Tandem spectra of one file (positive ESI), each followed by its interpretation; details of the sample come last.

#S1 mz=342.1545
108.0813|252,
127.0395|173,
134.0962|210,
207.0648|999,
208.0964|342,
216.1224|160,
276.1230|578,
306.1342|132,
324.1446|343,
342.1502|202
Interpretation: Tentative composition C16H24NO7+. Elutes at 0.4 min.
Peak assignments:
324.1446 C16H22NO6+
306.1342 C16H20NO5+
276.1230 C15H18NO4+
216.1224 C10H18NO4+
208.0964 C11H14NO3+
207.0648 C11H11O4+
134.0962 C9H12N+
127.0395 C6H7O3+
108.0813 C7H10N+

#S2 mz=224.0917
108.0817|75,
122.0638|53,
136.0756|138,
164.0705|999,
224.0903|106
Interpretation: Composition C11H14NO4+; not identified further. Elutes at 0.6 min.
Peak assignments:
224.0903 C11H14NO4+ precursor
164.0705 C9H10NO2+
136.0756 C8H10NO+
108.0817 C7H10N+

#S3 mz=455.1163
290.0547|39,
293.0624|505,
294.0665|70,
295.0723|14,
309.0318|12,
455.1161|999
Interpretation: C18H24NaO12+; most likely C18H24O12 as [M+Na]+. No structure assigned. Elutes at 1.0 min.
Peak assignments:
455.1161 C18H24NaO12+ precursor
293.0624 C12H14NaO7+
Candidates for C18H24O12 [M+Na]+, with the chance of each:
Griselinoside, COC(=O)C1=COC(OC2OC(CO)C(O)C(O)C2O)C2C(C(=O)OC)CC(=O)C12: 0.29
Asperulosidic acid, CC(=O)OCC1=CC(O)C2C(C(=O)O)=COC(OC3OC(CO)C(O)C(O)C3O)C12: 0.10
other: 0.61

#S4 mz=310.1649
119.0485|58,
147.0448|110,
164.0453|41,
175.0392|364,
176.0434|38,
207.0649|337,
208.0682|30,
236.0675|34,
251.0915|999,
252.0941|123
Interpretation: Putatively Sinapine (C16H24NO5, [M]+): COc1cc(C=CC(=O)OCC[N+](C)(C)C)cc(OC)c1O. (Phenylpropanoids and polyketides > Cinnamic acids and derivatives). Elutes at 3.2 min.
Peak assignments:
251.0915 C13H15O5+ from *CCOC(=O)C=Cc1cc(OC)c(O)c(OC)c1
207.0649 C11H11O4+ from *C(=O)C=Cc1cc(OC)c(O)c(OC)c1
147.0448 C9H7O2+ coumaroyl acylium
119.0485 C8H7O+

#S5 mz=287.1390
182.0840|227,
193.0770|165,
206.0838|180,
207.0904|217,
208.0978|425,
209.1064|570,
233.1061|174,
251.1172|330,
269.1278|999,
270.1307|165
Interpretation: C16H19N2O3+; most likely C16H18N2O3 as [M+H]+. No structure assigned. Class: Harmala alkaloids. Elutes at 3.2 min.
Peak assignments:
269.1278 C16H17N2O2+
251.1172 C16H15N2O+
209.1064 C14H13N2+
208.0978 C11H14NO3+
206.0838 C14H10N2+•
193.0770 C13H9N2+
182.0840 C12H10N2+•
Candidates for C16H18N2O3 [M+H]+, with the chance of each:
5-(9H-pyrido[3,4-b]indol-1-yl)pentane-1,2,5-triol, OCC(O)CCC(O)c1nccc2c1[nH]c1ccccc12 (in silico): 0.07
CC(C(O)CO)C(O)c1nccc2c1[nH]c1ccccc12 (in silico): 0.05
OCC(O)C(O)CCc1nccc2c1[nH]c1ccccc12 (in silico): 0.03
other: 0.85

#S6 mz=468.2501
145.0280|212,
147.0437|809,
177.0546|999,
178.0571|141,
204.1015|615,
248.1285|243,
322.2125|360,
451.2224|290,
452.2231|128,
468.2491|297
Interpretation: Composition C26H34N3O5+; not identified further. Class: Cinnamic acids and derivatives. Elutes at 4.0 min.
Peak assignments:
468.2491 C26H34N3O5+ precursor
451.2224 C26H31N2O5+
322.2125 C17H28N3O3+
248.1285 C14H18NO3+
204.1015 C12H14NO2+
177.0546 C10H9O3+
147.0437 C9H7O2+
145.0280 C9H5O2+

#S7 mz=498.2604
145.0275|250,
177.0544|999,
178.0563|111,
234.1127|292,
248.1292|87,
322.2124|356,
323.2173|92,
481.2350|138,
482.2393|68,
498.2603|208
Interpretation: Composition C27H36N3O6+; not identified further. Class: Phenols. Elutes at 4.0 min.
Peak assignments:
498.2603 C27H36N3O6+ precursor
481.2350 C27H33N2O6+
322.2124 C17H28N3O3+
248.1292 C14H18NO3+
234.1127 C13H16NO3+
177.0544 C10H9O3+

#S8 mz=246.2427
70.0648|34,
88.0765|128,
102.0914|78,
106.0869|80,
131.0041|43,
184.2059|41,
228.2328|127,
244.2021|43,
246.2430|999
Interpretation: Composition C14H32NO2+; not identified further. Elutes at 5.1 min.
Peak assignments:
246.2430 C14H32NO2+ precursor
228.2328 C14H30NO+
184.2059 C12H26N+

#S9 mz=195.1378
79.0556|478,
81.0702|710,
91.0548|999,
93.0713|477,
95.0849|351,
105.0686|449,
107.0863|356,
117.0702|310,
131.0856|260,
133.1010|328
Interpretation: Composition C12H19O2+; not identified further. Elutes at 5.2 min.
Peak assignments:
133.1010 C10H13+
131.0856 C10H11+
117.0702 C9H9+
107.0863 C8H11+
95.0849 C7H11+
91.0548 C7H7+
81.0702 C6H9+

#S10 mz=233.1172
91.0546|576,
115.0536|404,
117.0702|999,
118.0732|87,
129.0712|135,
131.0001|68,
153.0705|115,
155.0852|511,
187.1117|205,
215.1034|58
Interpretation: [M+H]+, C14H16O3, COC1=CC(=O)OC(CCc2ccccc2)C1, Dihydrokavain [level 2]. (Phenylpropanoids and polyketides / Kavalactones). Elutes at 5.6 min.
Peak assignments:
187.1117 C13H15O+
155.0852 C12H11+
153.0705 C12H9+
117.0702 C9H9+
115.0536 C9H7+
91.0546 C7H7+ benzyl/tropylium

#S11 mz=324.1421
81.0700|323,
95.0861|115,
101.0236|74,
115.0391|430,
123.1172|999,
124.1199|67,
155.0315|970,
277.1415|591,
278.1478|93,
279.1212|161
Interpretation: C14H23NNaO6+; most likely C14H23NO6 as [M+Na]+. No structure assigned. Class: Fatty Acyls. Elutes at 6.3 min.
Peak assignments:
279.1212 C13H20NaO5+
155.0315 C5H8NaO4+
123.1172 C9H15+
115.0391 C5H7O3+
101.0236 C4H5O3+
95.0861 C7H11+
81.0700 C6H9+

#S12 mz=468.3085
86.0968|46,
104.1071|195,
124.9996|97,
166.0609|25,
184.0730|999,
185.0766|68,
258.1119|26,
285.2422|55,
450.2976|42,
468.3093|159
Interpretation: LPC 14:0, C22H46NO7P, [M+H]+; lysophosphatidylcholine by its class-specific fragments. Elutes at 6.4 min.
Peak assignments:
468.3093 C22H47NO7P+ precursor
450.2976 C22H45NO6P+
285.2422 C17H33O3+
184.0730 C5H15NO4P+
124.9996 C2H6O4P+
104.1071 C5H14NO+
86.0968 C5H12N+

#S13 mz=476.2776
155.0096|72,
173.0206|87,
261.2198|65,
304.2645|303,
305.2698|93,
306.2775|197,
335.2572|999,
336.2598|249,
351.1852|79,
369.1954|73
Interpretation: LPE 18:3, C23H42NO7P, [M+H]+; lysophosphatidylethanolamine by its class-specific fragments. Elutes at 6.5 min.
Peak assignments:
335.2572 C21H35O3+
304.2645 C20H34NO+
173.0206 C3H10O6P+
155.0096 C3H8O5P+

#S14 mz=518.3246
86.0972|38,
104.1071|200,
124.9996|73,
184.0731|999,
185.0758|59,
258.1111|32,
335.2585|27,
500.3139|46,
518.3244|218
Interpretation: Lipid: LPC 18:3 (C26H48NO7P, [M+H]+). Elutes at 6.5 min.
Peak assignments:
518.3244 C26H49NO7P+ precursor
500.3139 C26H47NO6P+
184.0731 C5H15NO4P+
124.9996 C2H6O4P+
104.1071 C5H14NO+

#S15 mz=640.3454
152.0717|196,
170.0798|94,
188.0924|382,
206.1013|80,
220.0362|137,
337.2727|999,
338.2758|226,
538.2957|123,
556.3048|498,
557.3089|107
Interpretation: C29H55NO12P+; most likely C29H54NO12P as [M+H]+. No structure assigned. Class: Glycerophospholipids. Elutes at 6.6 min.
Peak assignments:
556.3048 C28H47NO8P+
337.2727 C21H37O3+
220.0362 C7H11NO5P+
188.0924 C8H14NO4+
Candidates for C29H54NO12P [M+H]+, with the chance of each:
CCCCCC=CCC=CCCCCCCCC(=O)OCC(O)COP(=O)(O)OCCNCC1(O)OCC(O)C(O)C1O: 0.44
CCCCCC=CCC=CCCCCCCCC(=O)OC(CO)COP(=O)(O)OCCNCC1(O)OCC(O)C(O)C1O: 0.27
Hexosyl LPE 18:2, CCCCCC=CCC=CCCCCCCCC(=O)OC(CO)COP(=O)(O)OCCNC1OC(CO)C(O)C(O)C1O: 0.06
other: 0.23

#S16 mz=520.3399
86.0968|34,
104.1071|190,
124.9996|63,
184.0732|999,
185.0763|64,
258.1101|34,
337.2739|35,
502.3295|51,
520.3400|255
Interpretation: Level 3: LPC 18:2 | C26H50NO7P | [M+H]+. Elutes at 6.8 min.
Peak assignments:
520.3400 C26H51NO7P+ precursor
502.3295 C26H49NO6P+
184.0732 C5H15NO4P+
124.9996 C2H6O4P+
104.1071 C5H14NO+

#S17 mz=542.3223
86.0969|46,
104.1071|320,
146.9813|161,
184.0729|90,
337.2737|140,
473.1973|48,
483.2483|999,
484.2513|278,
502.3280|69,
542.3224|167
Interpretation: C26H50NNaO7P+; most likely C26H50NO7P as [M+Na]+. No structure assigned. Class: Glycerophospholipids. Elutes at 6.8 min.
Peak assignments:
483.2483 C23H41NaO7P+
337.2737 C21H37O3+
146.9813 C2H5NaO4P+
104.1071 C5H14NO+
86.0969 C5H12N+

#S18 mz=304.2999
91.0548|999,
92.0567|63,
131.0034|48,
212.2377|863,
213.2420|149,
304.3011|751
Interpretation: Benzododecinium, CCCCCCCCCCCC[N+](C)(C)Cc1ccccc1 or a close isomer (C21H38N, [M]+). Class: Benzene and substituted derivatives. Elutes at 6.9 min.
Peak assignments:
304.3011 C21H38N+ precursor
212.2377 C14H30N+
91.0548 C7H7+
Candidates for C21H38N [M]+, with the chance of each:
Benzododecinium, CCCCCCCCCCCC[N+](C)(C)Cc1ccccc1: 0.96
other: 0.04

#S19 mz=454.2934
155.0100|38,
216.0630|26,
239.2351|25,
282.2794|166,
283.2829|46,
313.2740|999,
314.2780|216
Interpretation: Fragments are those of a lysophosphatidylethanolamine. Mass fits LPE 16:0, C21H44NO7P, as [M+H]+. Elutes at 7.0 min.
Peak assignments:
313.2740 C19H37O3+
282.2794 C18H36NO+

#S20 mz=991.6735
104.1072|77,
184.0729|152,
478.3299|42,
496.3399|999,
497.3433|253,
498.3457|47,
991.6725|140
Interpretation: Composition C48H101N2O14P2+; not identified further. Class: Glycerophospholipids. Elutes at 7.0 min.
Peak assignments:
991.6725 C48H101N2O14P2+ precursor
496.3399 C24H51NO7P+
478.3299 C24H49NO6P+
184.0729 C5H15NO4P+
104.1072 C5H14NO+

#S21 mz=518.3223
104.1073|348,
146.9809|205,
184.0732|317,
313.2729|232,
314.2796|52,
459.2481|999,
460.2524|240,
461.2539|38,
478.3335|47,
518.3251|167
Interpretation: C24H50NO7P, [M+Na]+: LPC 16:0 or an isomer (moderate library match). Belongs to lysophosphatidylcholine. Elutes at 7.1 min.
Peak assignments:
459.2481 C21H41NaO7P+
313.2729 C19H37O3+
146.9809 C2H5NaO4P+
104.1073 C5H14NO+

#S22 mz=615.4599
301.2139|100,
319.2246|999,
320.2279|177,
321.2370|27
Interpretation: Composition C36H64NaO6+; not identified further. Class: Fatty Acyls. Elutes at 7.1 min.
Peak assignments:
319.2246 C18H32NaO3+
301.2139 C18H30NaO2+

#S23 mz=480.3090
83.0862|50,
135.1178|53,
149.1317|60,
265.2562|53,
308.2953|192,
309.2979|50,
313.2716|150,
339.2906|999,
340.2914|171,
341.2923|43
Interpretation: LPE 18:1, C23H46NO7P, [M+H]+; lysophosphatidylethanolamine by its class-specific fragments. Elutes at 7.1 min.
Peak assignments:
339.2906 C21H39O3+
308.2953 C20H38NO+
149.1317 C11H17+
135.1178 C10H15+
83.0862 C6H11+

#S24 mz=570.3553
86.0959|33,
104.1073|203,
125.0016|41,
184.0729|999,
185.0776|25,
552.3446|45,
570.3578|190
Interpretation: Fragments are those of a lysophosphatidylcholine. Mass fits LPC 22:5, C30H52NO7P, as [M+H]+. The chain is known only by its carbons and double bonds. Elutes at 7.1 min.
Peak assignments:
570.3578 C30H53NO7P+ precursor
552.3446 C30H51NO6P+
184.0729 C5H15NO4P+
104.1073 C5H14NO+

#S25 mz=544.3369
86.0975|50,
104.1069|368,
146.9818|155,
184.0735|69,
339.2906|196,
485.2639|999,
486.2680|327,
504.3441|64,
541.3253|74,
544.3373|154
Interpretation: C26H52NNaO7P+; most likely C26H52NO7P as [M+Na]+. No structure assigned. Class: Glycerophospholipids. Elutes at 7.2 min.
Peak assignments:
544.3373 C26H52NNaO7P+ precursor
485.2639 C23H43NaO7P+
339.2906 C21H39O3+
146.9818 C2H5NaO4P+
104.1069 C5H14NO+

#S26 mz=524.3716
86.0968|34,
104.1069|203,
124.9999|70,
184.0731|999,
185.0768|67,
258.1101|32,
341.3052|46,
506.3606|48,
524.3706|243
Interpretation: Level 3: LPC 18:0 | C26H54NO7P | [M+H]+. Elutes at 7.6 min.
Peak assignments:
524.3706 C26H55NO7P+ precursor
506.3606 C26H53NO6P+
341.3052 C21H41O3+
184.0731 C5H15NO4P+
124.9999 C2H6O4P+
104.1069 C5H14NO+

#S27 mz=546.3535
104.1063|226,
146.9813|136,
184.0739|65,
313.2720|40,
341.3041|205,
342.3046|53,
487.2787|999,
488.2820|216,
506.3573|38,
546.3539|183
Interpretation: [M+Na]+ of C26H54NO7P. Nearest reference: LPC 18:0; the fit is partial. (lysophosphatidylcholine). Elutes at 7.7 min.
Peak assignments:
546.3539 C26H54NNaO7P+ precursor
487.2787 C23H45NaO7P+
341.3041 C21H41O3+
146.9813 C2H5NaO4P+
104.1063 C5H14NO+

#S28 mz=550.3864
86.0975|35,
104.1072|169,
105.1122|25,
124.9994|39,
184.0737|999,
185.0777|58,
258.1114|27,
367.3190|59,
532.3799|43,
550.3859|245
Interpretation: Fragments are those of a lysophosphatidylcholine. Mass fits LPC 20:1, C28H56NO7P, as [M+H]+. Elutes at 7.8 min.
Peak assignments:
550.3859 C28H57NO7P+ precursor
184.0737 C5H15NO4P+
104.1072 C5H14NO+

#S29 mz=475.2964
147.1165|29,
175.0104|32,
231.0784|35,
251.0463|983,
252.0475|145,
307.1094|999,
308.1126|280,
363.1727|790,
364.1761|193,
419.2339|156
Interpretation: C28H44O4P+; most likely C28H43O4P as [M+H]+. No structure assigned. Class: Organic phosphoric acids and derivatives. Elutes at 8.2 min.
Peak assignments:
419.2339 C24H36O4P+
363.1727 C20H28O4P+
307.1094 C16H20O4P+
251.0463 C12H12O4P+
Candidates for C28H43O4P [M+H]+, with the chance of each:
bis(2,4-ditert-butylphenyl) hydrogen phosphate, CC(C)(C)c1ccc(OP(=O)(O)Oc2ccc(C(C)(C)C)cc2C(C)(C)C)c(C(C)(C)C)c1: 0.30
bis(2,6-ditert-butylphenyl) hydrogen phosphate, CC(C)(C)c1cccc(C(C)(C)C)c1OP(=O)(O)Oc1c(C(C)(C)C)cccc1C(C)(C)C: 0.07
CC(C)(C)CC(C)(C)c1ccc(OP(=O)(O)Oc2ccc(C(C)(C)CC(C)(C)C)cc2)cc1: 0.04
bis(3,5-ditert-butylphenyl) hydrogen phosphate, CC(C)(C)c1cc(OP(=O)(O)Oc2cc(C(C)(C)C)cc(C(C)(C)C)c2)cc(C(C)(C)C)c1: 0.03
other: 0.56

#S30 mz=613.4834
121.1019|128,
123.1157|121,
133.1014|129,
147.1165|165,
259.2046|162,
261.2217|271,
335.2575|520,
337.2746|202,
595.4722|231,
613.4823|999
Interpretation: C39H65O5+; most likely C39H64O5 as [M+H]+. No structure assigned. Class: Glycerolipids. Elutes at 9.6 min.
Peak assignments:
613.4823 C39H65O5+ precursor
595.4722 C39H63O4+
337.2746 C21H37O3+
335.2575 C21H35O3+
261.2217 C18H29O+
147.1165 C11H15+
133.1014 C10H13+
121.1019 C9H13+

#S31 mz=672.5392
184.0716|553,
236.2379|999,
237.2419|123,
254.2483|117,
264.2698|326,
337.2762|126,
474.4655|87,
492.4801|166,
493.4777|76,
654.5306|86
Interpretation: [M+H]+ of HexCer 32:1;O2, C38H73NO8 (rule-based lipid annotation). Elutes at 9.9 min.
Peak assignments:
654.5306 C38H72NO7+
493.4777 C36H61+
474.4655 C32H60NO+
337.2762 C24H35N+•
254.2483 C16H32NO+
236.2379 C16H30N+

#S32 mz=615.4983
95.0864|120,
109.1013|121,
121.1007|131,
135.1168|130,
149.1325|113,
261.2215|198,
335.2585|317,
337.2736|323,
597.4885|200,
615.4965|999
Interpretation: Tentative composition C39H67O5+. Elutes at 9.9 min.
Peak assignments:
615.4965 C39H67O5+ precursor
597.4885 C39H65O4+
337.2736 C21H37O3+
335.2585 C21H35O3+
261.2215 C18H29O+
149.1325 C11H17+
135.1168 C10H15+
121.1007 C9H13+
109.1013 C8H13+
95.0864 C7H11+

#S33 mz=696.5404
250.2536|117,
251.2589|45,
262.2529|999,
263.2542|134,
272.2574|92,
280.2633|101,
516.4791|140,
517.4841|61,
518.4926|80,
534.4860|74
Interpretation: C40H74NO8+; most likely C40H73NO8 as [M+H]+. No structure assigned. Class: Sphingolipids. Elutes at 9.9 min.
Peak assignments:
518.4926 C34H64NO2+
516.4791 C34H62NO2+
280.2633 C18H34NO+
262.2529 C18H32N+
250.2536 C17H32N+

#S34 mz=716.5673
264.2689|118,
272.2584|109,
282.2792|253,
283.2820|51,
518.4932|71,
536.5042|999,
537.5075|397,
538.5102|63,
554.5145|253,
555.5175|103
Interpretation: C40H78NO9+; most likely C40H77NO9 as [M+H]+. No structure assigned. Class: Sphingolipids. Elutes at 10.1 min.
Peak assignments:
554.5145 C34H68NO4+
536.5042 C34H66NO3+
518.4932 C34H64NO2+
282.2792 C18H36NO+
272.2584 C16H34NO2+
264.2689 C18H34N+

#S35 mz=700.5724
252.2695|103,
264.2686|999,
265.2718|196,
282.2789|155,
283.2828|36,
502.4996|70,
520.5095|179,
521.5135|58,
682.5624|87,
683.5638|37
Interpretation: Head-group and chain ions give hexosylceramide: HexCer 18:1;O2/16:0, C40H77NO8, [M+H]+. Elutes at 10.4 min.
Peak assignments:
682.5624 C40H76NO7+
520.5095 C34H66NO2+
502.4996 C34H64NO+
282.2789 C18H36NO+
264.2686 C18H34N+
252.2695 C17H34N+

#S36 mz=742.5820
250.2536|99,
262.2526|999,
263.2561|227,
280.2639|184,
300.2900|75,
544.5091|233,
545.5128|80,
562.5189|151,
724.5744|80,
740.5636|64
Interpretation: C42H80NO9+; most likely C42H79NO9 as [M+H]+. No structure assigned. Class: Sphingolipids. Elutes at 10.5 min.
Peak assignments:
724.5744 C42H78NO8+
562.5189 C36H68NO3+
544.5091 C36H66NO2+
300.2900 C18H38NO2+
280.2639 C18H34NO+
262.2526 C18H32N+
250.2536 C17H32N+

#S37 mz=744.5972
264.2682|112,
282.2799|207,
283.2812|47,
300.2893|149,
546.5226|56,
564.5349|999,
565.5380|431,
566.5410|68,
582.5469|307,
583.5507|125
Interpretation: Lipid HexCer 36:1;O3 (C42H81NO9, [M+H]+); chains and positions are not fixed. Elutes at 10.7 min.
Peak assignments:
582.5469 C36H72NO4+
564.5349 C36H70NO3+
546.5226 C36H68NO2+
300.2893 C18H38NO2+
282.2799 C18H36NO+
264.2682 C18H34N+

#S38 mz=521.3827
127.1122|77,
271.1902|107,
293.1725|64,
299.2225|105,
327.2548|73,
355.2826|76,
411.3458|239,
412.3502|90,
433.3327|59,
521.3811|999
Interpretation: C29H54NaO6+; most likely C29H54O6 as [M+Na]+. No structure assigned. Class: Glycerolipids. Elutes at 10.8 min.
Peak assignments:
521.3811 C29H54NaO6+ precursor
433.3327 C27H45O4+
355.2826 C19H40NaO4+
299.2225 C17H31O4+
293.1725 C15H26NaO4+
271.1902 C15H27O4+
127.1122 C8H15O+

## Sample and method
Source given for the study: food metagenome
Acquired on: maXis
Method: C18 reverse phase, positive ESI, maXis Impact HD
Material: food
Extract: ethanol-water
Project: GFOP - Food - Plate1-26;28
Keywords: Food, Global FoodOmics, GFOP, Beverage
